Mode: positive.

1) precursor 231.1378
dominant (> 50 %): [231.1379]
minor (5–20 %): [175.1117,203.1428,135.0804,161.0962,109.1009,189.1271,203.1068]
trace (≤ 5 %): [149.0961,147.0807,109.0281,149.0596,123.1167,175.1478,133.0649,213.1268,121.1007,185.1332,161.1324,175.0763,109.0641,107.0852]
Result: Ion formula C15H19O2+; adduct and structure open. It comes off at 530 s.
Peak assignments: 231.1379 precursor; 213.1268 C15H17O+; 203.1428 C14H19O+; 203.1068 C13H15O2+; 189.1271 C13H17O+; 185.1332 C14H17+; 175.1478 C13H19+; 175.1117 C12H15O+; 161.1324 C12H17+; 161.0962 C11H13O+; 149.0961 C10H13O+; 149.0596 C9H9O2+; 147.0807 C10H11O+; 135.0804 C9H11O+; 133.0649 C9H9O+; 123.1167 C9H15+; 121.1007 C9H13+; 109.1009 C8H13+; 109.0641 C7H9O+; 109.0281 C6H5O2+; 107.0852 C8H11+

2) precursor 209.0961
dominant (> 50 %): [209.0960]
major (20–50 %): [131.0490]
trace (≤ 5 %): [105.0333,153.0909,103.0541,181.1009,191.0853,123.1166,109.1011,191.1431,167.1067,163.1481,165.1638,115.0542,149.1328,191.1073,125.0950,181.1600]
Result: C15H13O+; most likely C15H12O as [M+H]+. No structure assigned. Class: Linear 1,3-diarylpropanoids. It comes off at 548 s.
Chance of each structure for C15H12O [M+H]+: Chalcone, O=C(C=Cc1ccccc1)c1ccccc1 (0.48); other (0.52)
Peak assignments: 209.0960 precursor; 191.0853 C15H11+; 181.1009 C14H13+; 131.0490 C9H7O+; 105.0333 C7H5O+; 103.0541 C8H7+

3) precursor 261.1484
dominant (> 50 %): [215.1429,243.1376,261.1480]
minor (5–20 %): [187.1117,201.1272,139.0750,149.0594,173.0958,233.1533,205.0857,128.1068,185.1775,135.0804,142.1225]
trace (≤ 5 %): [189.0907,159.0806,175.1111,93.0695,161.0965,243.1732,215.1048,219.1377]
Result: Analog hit: parthenolide | C=C1C(=O)OC2C1CCC(C)=CCCC1(C)OC21 | [M+H-H2O]+ | delta +30.0106 | +CH2O. (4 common, 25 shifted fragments) Ion formula C16H21O3+. The link is tentative. It comes off at 564 s.
Peak assignments: 261.1480 precursor; 243.1376 C16H19O2+; 233.1533 C15H21O2+; 219.1377 C14H19O2+; 215.1429 C15H19O+; 205.0857 C12H13O3+; 201.1272 C14H17O+; 189.0907 C12H13O2+; 187.1117 C13H15O+; 175.1111 C12H15O+; 173.0958 C12H13O+; 161.0965 C11H13O+; 159.0806 C11H11O+; 149.0594 C9H9O2+; 135.0804 C9H11O+; 93.0695 C7H9+

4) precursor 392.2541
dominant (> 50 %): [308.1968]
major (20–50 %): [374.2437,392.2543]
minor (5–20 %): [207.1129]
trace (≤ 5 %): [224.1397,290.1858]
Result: C21H34N3O4+; most likely C21H33N3O4 as [M+H]+. No structure assigned. Class: Benzene and substituted derivatives. It comes off at 596 s.
Chance of each structure for C21H33N3O4 [M+H]+: CC(C)(C)C(=O)Nc1cc(NC(=O)C(C)(C)C)c(O)c(NC(=O)C(C)(C)C)c1 (in silico) (0.04); CC(C)CC(=O)Nc1cc(NC(=O)CC(C)C)c(O)c(NC(=O)CC(C)C)c1 (in silico) (0.04); CCCCC(=O)Nc1cc(NC(=O)CCCC)c(O)c(NC(=O)CCCC)c1 (in silico) (0.03); other (0.89)
Peak assignments: 392.2543 precursor; 374.2437 C21H32N3O3+; 308.1968 C16H26N3O3+; 207.1129 C11H15N2O2+

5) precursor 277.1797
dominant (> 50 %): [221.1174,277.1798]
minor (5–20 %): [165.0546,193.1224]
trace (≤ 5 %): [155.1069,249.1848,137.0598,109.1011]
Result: Ion formula C17H25O3+; adduct and structure open. It comes off at 643 s.
Peak assignments: 277.1798 precursor; 221.1174 C13H17O3+; 193.1224 C12H17O2+; 165.0546 C9H9O3+

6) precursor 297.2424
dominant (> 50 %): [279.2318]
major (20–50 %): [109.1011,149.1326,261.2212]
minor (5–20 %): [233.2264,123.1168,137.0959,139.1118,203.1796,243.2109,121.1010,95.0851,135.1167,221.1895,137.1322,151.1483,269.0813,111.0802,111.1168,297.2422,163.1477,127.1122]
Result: C18H33O3+; most likely C18H32O3 as [M+H]+. No structure assigned. It comes off at 647 s.
Peak assignments: 297.2422 precursor; 279.2318 C18H31O2+; 261.2212 C18H29O+; 243.2109 C18H27+; 233.2264 C17H29+; 221.1895 C15H25O+; 203.1796 C15H23+; 163.1477 C12H19+; 151.1483 C11H19+; 149.1326 C11H17+; 139.1118 C9H15O+; 137.1322 C10H17+; 137.0959 C9H13O+; 135.1167 C10H15+; 127.1122 C8H15O+; 123.1168 C9H15+; 121.1010 C9H13+; 111.1168 C8H15+; 111.0802 C7H11O+; 109.1011 C8H13+; 95.0851 C7H11+

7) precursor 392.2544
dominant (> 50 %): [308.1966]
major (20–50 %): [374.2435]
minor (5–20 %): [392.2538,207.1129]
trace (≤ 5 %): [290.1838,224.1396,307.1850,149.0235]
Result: C21H34N3O4+; most likely C21H33N3O4 as [M+H]+. No structure assigned. It comes off at 661 s.
Chance of each structure for C21H33N3O4 [M+H]+: CC(C)(C)C(=O)Nc1cc(NC(=O)C(C)(C)C)c(O)c(NC(=O)C(C)(C)C)c1 (in silico) (0.04); CC(C)CC(=O)Nc1cc(NC(=O)CC(C)C)c(O)c(NC(=O)CC(C)C)c1 (in silico) (0.04); CCCCC(=O)Nc1cc(NC(=O)CCCC)c(O)c(NC(=O)CCCC)c1 (in silico) (0.03); other (0.89)
Peak assignments: 392.2538 precursor; 374.2435 C21H32N3O3+; 308.1966 C16H26N3O3+; 207.1129 C11H15N2O2+

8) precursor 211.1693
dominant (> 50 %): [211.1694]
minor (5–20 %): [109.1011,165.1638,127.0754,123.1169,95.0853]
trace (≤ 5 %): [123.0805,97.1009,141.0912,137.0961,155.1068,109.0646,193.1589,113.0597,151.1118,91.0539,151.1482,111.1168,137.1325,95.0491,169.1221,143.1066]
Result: C13H23O2+; most likely C13H22O2 as [M+H]+. No structure assigned. It comes off at 669 s.
Chance of each structure for C13H22O2 [M+H]+: 2-heptyl-3,4-dimethyl-2H-furan-5-one, CCCCCCCC1OC(=O)C(C)=C1C (0.17); 5-methyl-3-(5-methylheptyl)furan-2(5H)-one, CCC(C)CCCCC1=CC(C)OC1=O (0.04); 3-nonylideneoxolan-2-one, CCCCCCCCC=C1CCOC1=O (0.03); other (0.76)
Peak assignments: 211.1694 precursor; 193.1589 C13H21O+; 169.1221 C10H17O2+; 165.1638 C12H21+; 155.1068 C9H15O2+; 151.1482 C11H19+; 151.1118 C10H15O+; 141.0912 C8H13O2+; 137.1325 C10H17+; 137.0961 C9H13O+; 127.0754 C7H11O2+; 123.1169 C9H15+; 123.0805 C8H11O+; 113.0597 C6H9O2+; 111.1168 C8H15+; 109.1011 C8H13+; 109.0646 C7H9O+; 97.1009 C7H13+; 95.0853 C7H11+; 95.0491 C6H7O+; 91.0539 C7H7+

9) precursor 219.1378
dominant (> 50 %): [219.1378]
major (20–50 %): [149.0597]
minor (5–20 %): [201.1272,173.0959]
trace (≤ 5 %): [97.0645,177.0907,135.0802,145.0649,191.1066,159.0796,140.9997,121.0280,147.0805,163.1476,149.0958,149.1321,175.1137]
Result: Ion formula C14H19O2+; adduct and structure open. It comes off at 682 s.
Peak assignments: 219.1378 precursor; 201.1272 C14H17O+; 191.1066 C12H15O2+; 177.0907 C11H13O2+; 173.0959 C12H13O+; 159.0796 C11H11O+; 149.0597 C9H9O2+; 145.0649 C10H9O+; 135.0802 C9H11O+; 97.0645 C6H9O+

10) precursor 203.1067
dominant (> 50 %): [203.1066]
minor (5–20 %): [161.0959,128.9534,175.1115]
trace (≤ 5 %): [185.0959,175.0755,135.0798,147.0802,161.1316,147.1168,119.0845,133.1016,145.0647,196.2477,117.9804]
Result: Ion formula C13H15O2+; adduct and structure open. It comes off at 712 s.
Peak assignments: 203.1066 precursor; 185.0959 C13H13O+; 175.1115 C12H15O+; 175.0755 C11H11O2+; 161.0959 C11H13O+; 147.1168 C11H15+; 147.0802 C10H11O+; 145.0647 C10H9O+; 135.0798 C9H11O+; 133.1016 C10H13+; 119.0845 C9H11+

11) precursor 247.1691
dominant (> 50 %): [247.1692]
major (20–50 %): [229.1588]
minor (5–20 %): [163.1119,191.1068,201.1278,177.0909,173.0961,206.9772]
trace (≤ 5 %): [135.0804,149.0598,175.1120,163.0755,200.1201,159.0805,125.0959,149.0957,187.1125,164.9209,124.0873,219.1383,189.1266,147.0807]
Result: Ion formula C16H23O2+; adduct and structure open. It comes off at 771 s.
Peak assignments: 247.1692 precursor; 229.1588 C16H21O+; 219.1383 C14H19O2+; 201.1278 C14H17O+; 200.1201 C14H16O+•; 191.1068 C12H15O2+; 189.1266 C13H17O+; 187.1125 C13H15O+; 177.0909 C11H13O2+; 175.1120 C12H15O+; 173.0961 C12H13O+; 163.1119 C11H15O+; 163.0755 C10H11O2+; 159.0805 C11H11O+; 149.0957 C10H13O+; 149.0598 C9H9O2+; 147.0807 C10H11O+; 135.0804 C9H11O+; 125.0959 C8H13O+

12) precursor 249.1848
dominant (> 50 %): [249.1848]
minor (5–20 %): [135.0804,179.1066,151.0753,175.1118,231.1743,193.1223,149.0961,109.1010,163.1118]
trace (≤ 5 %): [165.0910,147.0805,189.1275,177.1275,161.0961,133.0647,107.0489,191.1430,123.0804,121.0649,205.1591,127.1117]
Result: C16H25O2+; most likely C16H24O2 as [M+H]+. No structure assigned. It comes off at 857 s.
Peak assignments: 249.1848 precursor; 231.1743 C16H23O+; 193.1223 C12H17O2+; 191.1430 C13H19O+; 189.1275 C13H17O+; 179.1066 C11H15O2+; 177.1275 C12H17O+; 175.1118 C12H15O+; 165.0910 C10H13O2+; 163.1118 C11H15O+; 161.0961 C11H13O+; 151.0753 C9H11O2+; 149.0961 C10H13O+; 147.0805 C10H11O+; 135.0804 C9H11O+; 133.0647 C9H9O+; 123.0804 C8H11O+; 121.0649 C8H9O+; 109.1010 C8H13+; 107.0489 C7H7O+

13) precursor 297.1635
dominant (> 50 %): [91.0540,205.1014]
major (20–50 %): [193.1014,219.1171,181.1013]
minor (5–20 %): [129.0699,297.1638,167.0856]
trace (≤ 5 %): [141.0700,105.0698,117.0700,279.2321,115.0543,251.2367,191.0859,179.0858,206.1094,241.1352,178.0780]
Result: Ion formula C23H21+; adduct and structure open. It comes off at 864 s.
Peak assignments: 297.1638 precursor; 219.1171 C17H15+; 205.1014 C16H13+; 193.1014 C15H13+; 181.1013 C14H13+; 167.0856 C13H11+; 141.0700 C11H9+; 129.0699 C10H9+; 91.0540 C7H7+

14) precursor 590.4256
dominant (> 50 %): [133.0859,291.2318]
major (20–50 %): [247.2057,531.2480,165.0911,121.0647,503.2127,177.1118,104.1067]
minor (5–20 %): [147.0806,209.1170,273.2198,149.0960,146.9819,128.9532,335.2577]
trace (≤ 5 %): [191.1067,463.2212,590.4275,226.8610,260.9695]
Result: Ion formula C31H60NO9+; adduct and structure open. It comes off at 941 s.
Peak assignments: 590.4275 precursor; 291.2318 C19H31O2+; 247.2057 C17H27O+; 209.1170 C12H17O3+; 165.0911 C10H13O2+; 149.0960 C10H13O+; 147.0806 C10H11O+; 121.0647 C8H9O+

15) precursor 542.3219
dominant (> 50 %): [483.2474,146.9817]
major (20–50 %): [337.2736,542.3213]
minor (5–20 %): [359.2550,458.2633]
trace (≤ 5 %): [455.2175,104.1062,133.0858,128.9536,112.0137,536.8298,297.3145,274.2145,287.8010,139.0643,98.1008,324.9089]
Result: C26H50NNaO7P+; most likely C26H50NO7P as [M+Na]+. No structure assigned. It comes off at 942 s.
Peak assignments: 542.3213 precursor; 483.2474 C23H41NaO7P+; 458.2633 C21H42NNaO6P+; 359.2550 C21H36NaO3+; 337.2736 C21H37O3+; 146.9817 C2H5NaO4P+

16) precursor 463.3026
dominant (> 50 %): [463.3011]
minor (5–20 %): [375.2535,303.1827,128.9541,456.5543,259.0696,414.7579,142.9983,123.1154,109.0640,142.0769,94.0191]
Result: No confident match or formula. It comes off at 962 s.

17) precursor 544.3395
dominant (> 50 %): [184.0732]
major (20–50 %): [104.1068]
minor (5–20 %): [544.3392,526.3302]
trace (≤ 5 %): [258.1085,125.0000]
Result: [M+H]+ of LPC 20:4, C28H50NO7P (rule-based lipid annotation). It comes off at 976 s.
Peak assignments: 544.3392 precursor; 526.3302 C28H49NO6P+; 184.0732 C5H15NO4P+; 104.1068 C5H14NO+

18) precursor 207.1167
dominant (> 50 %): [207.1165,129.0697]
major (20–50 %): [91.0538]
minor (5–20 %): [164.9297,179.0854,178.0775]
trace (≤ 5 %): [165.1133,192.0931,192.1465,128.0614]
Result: Ion formula C16H15+; adduct and structure open. It comes off at 995 s.
Peak assignments: 207.1165 precursor; 179.0854 C14H11+; 178.0775 C14H10+•; 129.0697 C10H9+; 91.0538 C7H7+

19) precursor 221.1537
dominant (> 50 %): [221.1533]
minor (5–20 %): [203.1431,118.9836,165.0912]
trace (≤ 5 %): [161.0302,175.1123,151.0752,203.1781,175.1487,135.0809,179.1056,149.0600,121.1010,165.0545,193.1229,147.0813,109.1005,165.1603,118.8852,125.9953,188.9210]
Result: Ion formula C14H21O2+; adduct and structure open. It comes off at 1035 s.
Chance of each structure for C14H20O2 [M+H]+: Glutinosone, C=C(C)C1CCC2=CC(=O)C(O)C(C)C2C1 (0.13); other (0.87)
Peak assignments: 221.1533 precursor; 203.1431 C14H19O+; 193.1229 C12H17O2+; 179.1056 C11H15O2+; 175.1487 C13H19+; 175.1123 C12H15O+; 165.0912 C10H13O2+; 151.0752 C9H11O2+; 149.0600 C9H9O2+; 147.0813 C10H11O+; 135.0809 C9H11O+; 121.1010 C9H13+; 109.1005 C8H13+

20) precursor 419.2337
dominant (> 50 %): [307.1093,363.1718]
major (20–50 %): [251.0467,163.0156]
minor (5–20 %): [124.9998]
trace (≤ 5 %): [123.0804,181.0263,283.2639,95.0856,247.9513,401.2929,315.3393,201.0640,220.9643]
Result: C24H36O4P+; most likely C24H35O4P as [M+H]+. No structure assigned. It comes off at 1146 s.
Chance of each structure for C24H35O4P [M+H]+: CC(C)(C)c1ccc(OP(=O)(O)Oc2ccccc2C(C)(C)C)c(C(C)(C)C)c1 (0.13); CC(C)(C)c1ccc(OP(=O)(O)Oc2ccc(C(C)(C)C)cc2C(C)(C)C)cc1 (in silico) (0.05); other (0.82)
Peak assignments: 363.1718 C20H28O4P+; 307.1093 C16H20O4P+; 251.0467 C12H12O4P+; 163.0156 C5H8O4P+; 124.9998 C2H6O4P+; 123.0804 C8H11O+

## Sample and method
Organism: Homo sapiens
MS platform: LTQ Orbitrap Velos
Study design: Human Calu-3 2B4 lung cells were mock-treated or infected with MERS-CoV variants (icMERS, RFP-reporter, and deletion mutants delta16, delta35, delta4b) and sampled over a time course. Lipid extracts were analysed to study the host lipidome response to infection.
Material: Calu-3 2B4 cells
Method: lipidomics, positive mode
Time: 0 hours
Treatment: MERS-CoV expressing RFP infection
Project: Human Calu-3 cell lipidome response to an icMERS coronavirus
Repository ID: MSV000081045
